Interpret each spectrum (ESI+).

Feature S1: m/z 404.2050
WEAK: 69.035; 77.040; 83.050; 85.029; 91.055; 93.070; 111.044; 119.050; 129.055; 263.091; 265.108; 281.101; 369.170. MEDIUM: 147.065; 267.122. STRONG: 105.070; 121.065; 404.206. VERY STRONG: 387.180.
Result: C22H30NO6+; most likely C22H26O6 as [M+NH4]+. No structure assigned. It comes off at 0.5 min.
Ranked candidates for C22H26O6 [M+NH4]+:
0.47 Cc1ccc(C2OC3COC(c4ccc(C)cc4)OC3C(C(O)CO)O2)cc1
0.06 Cc1cccc(C2OC3COC(c4cccc(C)c4)OC3C(C(O)CO)O2)c1
0.05 Cc1ccccc1C1OC2COC(c3ccccc3C)OC2C(C(O)CO)O1
0.04 Cc1ccc(C2OCC(C3OC(c4ccc(C)cc4)OC3C(O)CO)O2)cc1
0.38 something else
Peaks:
404.206 C22H30NO6+ precursor
387.180 C22H27O6+ loss of NH3
281.101 C14H17O6+
267.122 C14H19O5+
147.065 C6H11O4+
129.055 C6H9O3+
121.065 C8H9O+
105.070 C8H9+
93.070 C7H9+

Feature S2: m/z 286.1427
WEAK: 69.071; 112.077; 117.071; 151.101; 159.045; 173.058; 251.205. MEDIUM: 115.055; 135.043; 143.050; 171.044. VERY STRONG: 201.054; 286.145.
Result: C17H19NO3, seen as [M+H]+. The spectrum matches Piperine, c1c(C=CC=CC(=O)N2CCCCC2)ccc2c1OCO2 (MSI level 2). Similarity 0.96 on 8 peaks. It comes off at 0.6 min.
Peaks:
286.145 C17H20NO3+ precursor
201.054 C12H9O3+ (piece *C(=O)C=CC=Cc1ccc2c(c1)OCO2)
171.044 C11H7O2+
159.045 C10H7O2+
143.050 C10H7O+
115.055 C9H7+

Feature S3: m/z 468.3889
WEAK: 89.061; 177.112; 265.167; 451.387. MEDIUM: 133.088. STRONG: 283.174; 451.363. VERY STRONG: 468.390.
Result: Ion formula C24H54NO7+; adduct and structure open. Class: Organooxygen compounds. It comes off at 1.7 min.
Peaks:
468.390 C24H54NO7+ precursor
451.363 C24H51O7+ loss of NH3
283.174 C12H27O7+

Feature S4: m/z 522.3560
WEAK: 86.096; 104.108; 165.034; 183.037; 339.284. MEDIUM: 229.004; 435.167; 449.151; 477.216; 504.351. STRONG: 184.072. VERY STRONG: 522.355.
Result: Lipid: LPC 18:1 (C26H52NO7P, [M+H]+). It comes off at 1.7 min.
Peaks:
522.355 C26H53NO7P+ precursor
104.108 C5H14NO+
86.096 C5H12N+

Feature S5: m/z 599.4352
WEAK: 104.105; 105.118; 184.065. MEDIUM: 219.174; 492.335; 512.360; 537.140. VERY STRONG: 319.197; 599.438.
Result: Not annotated. It comes off at 1.9 min.

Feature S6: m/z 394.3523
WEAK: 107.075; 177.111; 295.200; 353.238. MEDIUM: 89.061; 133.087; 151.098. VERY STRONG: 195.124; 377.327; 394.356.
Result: C21H48NO5+; most likely C21H44O5 as [M+NH4]+. No structure assigned. It comes off at 2.1 min.
Ranked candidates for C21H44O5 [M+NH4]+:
0.26 2-[2-[2-(2-tridecoxyethoxy)ethoxy]ethoxy]ethanol, CCCCCCCCCCCCCOCCOCCOCCOCCO
0.03 2-[2-[2-[2-(11-methyldodecoxy)ethoxy]ethoxy]ethoxy]ethanol, CC(C)CCCCCCCCCCOCCOCCOCCOCCO
0.71 something else
Peaks:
394.356 C21H48NO5+ precursor
377.327 C21H45O5+ loss of NH3
195.124 C8H19O5+

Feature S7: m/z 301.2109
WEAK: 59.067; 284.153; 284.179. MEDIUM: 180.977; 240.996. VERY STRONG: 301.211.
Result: Not annotated. It comes off at 2.2 min.

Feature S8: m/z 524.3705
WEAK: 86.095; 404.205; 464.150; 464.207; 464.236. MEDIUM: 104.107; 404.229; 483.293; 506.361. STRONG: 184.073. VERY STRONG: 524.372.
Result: Level 3: LPC 18:0 | C26H54NO7P | [M+H]+. It comes off at 2.4 min.
Peaks:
524.372 C26H55NO7P+ precursor
506.361 C26H53NO6P+ loss of H2O
184.073 C5H15NO4P+
104.107 C5H14NO+

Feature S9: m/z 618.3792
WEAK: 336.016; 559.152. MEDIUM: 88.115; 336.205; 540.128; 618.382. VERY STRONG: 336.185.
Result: Unknown. It comes off at 2.4 min.

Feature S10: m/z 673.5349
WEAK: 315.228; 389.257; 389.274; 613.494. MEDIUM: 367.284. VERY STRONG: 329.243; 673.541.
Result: No confident match or formula. It comes off at 3.1 min.

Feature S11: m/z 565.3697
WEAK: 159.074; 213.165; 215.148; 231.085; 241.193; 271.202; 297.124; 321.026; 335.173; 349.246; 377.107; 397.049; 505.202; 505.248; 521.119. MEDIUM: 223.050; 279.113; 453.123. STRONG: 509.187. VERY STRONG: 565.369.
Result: Unknown. It comes off at 3.3 min.

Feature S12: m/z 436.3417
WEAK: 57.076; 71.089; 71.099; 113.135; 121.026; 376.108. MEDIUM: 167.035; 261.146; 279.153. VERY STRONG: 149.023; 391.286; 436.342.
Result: C26H46NO4+; most likely C26H42O4 as [M+NH4]+. No structure assigned. Class: Benzene and substituted derivatives. It comes off at 3.3 min.
Peaks:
436.342 C26H46NO4+ precursor
391.286 C24H39O4+ loss of C2H7N
167.035 C8H7O4+
149.023 C8H5O3+

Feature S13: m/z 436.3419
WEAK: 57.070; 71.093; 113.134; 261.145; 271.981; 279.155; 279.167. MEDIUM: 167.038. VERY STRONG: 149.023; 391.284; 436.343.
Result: C26H46NO4+; most likely C26H42O4 as [M+NH4]+. No structure assigned. Class: Benzene and substituted derivatives. It comes off at 4.0 min.
Peaks:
436.343 C26H46NO4+ precursor
391.284 C24H39O4+ loss of C2H7N
149.023 C8H5O3+

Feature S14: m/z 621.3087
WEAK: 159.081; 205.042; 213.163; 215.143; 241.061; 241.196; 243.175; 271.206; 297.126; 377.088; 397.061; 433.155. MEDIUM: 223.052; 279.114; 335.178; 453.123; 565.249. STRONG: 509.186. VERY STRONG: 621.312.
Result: C33H51O7P2+; most likely C33H50O7P2 as [M+H]+. No structure assigned. Class: Benzene and substituted derivatives. It comes off at 4.7 min.
Ranked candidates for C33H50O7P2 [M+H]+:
0.30 CC(C)(C)c1ccc(OP2OCC3(CO2)COP(=O)(Oc2ccc(C(C)(C)C)cc2C(C)(C)C)OC3)c(C(C)(C)C)c1
0.04 CC(C)(C)c1ccc(OP2(=O)OCC3(CO2)COP(=O)(c2ccc(C(C)(C)C)cc2C(C)(C)C)OC3)c(C(C)(C)C)c1 (in silico)
0.66 something else
Peaks:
621.312 C33H51O7P2+ precursor
565.249 C29H43O7P2+ loss of C4H8
509.186 C25H35O7P2+
453.123 C21H27O7P2+
433.155 C19H31O7P2+
397.061 C17H19O7P2+
279.114 C15H20O3P+
271.206 C19H27O+
223.052 C11H12O3P+
215.143 C15H19O+

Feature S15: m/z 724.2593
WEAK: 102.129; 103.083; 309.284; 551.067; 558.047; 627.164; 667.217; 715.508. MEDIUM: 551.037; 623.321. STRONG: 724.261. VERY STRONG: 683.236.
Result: Not annotated. It comes off at 4.8 min.

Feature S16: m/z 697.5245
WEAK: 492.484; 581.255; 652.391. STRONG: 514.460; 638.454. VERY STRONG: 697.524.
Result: Lipid SM 32:1;O2 (C37H75N2O6P, [M+Na]+); chains and positions are not fixed. It comes off at 5.0 min.
Peaks:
697.524 C37H75N2NaO6P+ precursor
638.454 C34H66NNaO6P+ loss of C3H9N

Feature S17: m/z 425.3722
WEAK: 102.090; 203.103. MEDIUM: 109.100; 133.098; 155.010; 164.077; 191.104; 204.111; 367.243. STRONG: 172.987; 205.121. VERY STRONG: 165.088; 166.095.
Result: No confident match or formula. It comes off at 5.1 min.

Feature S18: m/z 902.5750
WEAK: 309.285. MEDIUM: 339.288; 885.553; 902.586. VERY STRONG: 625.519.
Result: C47H85NO13P+; most likely C47H81O13P as [M+NH4]+. No structure assigned. Class: Glycerophospholipids. It comes off at 5.4 min.
Peaks:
902.586 C47H85NO13P+ precursor
885.553 C47H82O13P+ loss of NH3
339.288 C21H39O3+

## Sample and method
Source: Homo sapiens
Run details: material: white adipose tissue; time: 7 days; method: positive ion mode; dose: 1 uM
Project: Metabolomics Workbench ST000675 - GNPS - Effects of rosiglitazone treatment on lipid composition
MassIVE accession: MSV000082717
